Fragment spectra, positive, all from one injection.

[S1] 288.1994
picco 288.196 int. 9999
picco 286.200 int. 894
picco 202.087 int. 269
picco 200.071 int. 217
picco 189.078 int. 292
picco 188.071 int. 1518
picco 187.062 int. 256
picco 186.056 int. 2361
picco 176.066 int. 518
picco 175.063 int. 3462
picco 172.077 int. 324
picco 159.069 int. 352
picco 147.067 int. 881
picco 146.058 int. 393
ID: Composition C18H26NO2+; not identified further. Likely class: Quinolines and derivatives. Eluted at 288 s.
Assigned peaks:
- 146.058: C9H8NO+
- 172.077: C11H10NO+
- 188.071: C11H10NO2+
- 202.087: C12H12NO2+
- 288.196: C18H26NO2+ precursor

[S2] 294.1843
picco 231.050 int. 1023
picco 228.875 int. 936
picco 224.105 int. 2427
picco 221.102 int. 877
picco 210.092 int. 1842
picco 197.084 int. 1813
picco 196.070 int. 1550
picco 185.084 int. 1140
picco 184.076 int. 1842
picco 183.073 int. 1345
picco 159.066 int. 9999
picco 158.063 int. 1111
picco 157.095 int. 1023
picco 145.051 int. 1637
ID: C20H24NO+; most likely C20H23NO as [M+H]+. No structure assigned. Likely class: Quinolines and derivatives. Eluted at 275 s.
Assigned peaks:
- 184.076: C12H10NO+
- 210.092: C14H12NO+
- 224.105: C15H14NO+

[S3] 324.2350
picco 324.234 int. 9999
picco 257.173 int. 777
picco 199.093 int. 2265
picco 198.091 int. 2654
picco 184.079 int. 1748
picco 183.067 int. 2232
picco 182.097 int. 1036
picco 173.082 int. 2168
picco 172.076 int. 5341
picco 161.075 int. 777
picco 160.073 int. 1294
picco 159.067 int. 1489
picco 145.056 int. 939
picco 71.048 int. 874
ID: Composition C22H30NO+; not identified further. Likely class: Quinolines and derivatives. Eluted at 303 s.
Assigned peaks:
- 71.048: C4H7O+
- 172.076: C11H10NO+
- 182.097: C13H12N+
- 198.091: C13H12NO+
- 324.234: C22H30NO+ precursor

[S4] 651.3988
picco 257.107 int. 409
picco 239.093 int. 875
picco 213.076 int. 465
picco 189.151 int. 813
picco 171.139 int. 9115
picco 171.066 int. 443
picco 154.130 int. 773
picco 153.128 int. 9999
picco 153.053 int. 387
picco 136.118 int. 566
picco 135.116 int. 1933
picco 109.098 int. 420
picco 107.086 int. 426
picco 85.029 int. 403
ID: Composition C32H59O13+; not identified further. Likely class: Fatty Acyls. Eluted at 295 s.
Assigned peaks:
- 85.029: C4H5O2+
- 107.086: C8H11+
- 135.116: C10H15+
- 153.128: C10H17O+
- 171.066: C8H11O4+
- 171.139: C10H19O2+
- 213.076: C10H13O5+
- 239.093: C12H15O5+

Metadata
Source: Pseudomonas aeruginosa
MS platform: microTOF LC
Preparation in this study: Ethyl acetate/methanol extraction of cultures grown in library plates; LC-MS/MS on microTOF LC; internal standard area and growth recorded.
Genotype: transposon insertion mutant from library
Strain: PA14
Extract: ethyl acetate/methanol
Title: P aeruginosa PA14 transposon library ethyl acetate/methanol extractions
Keywords: proteomics
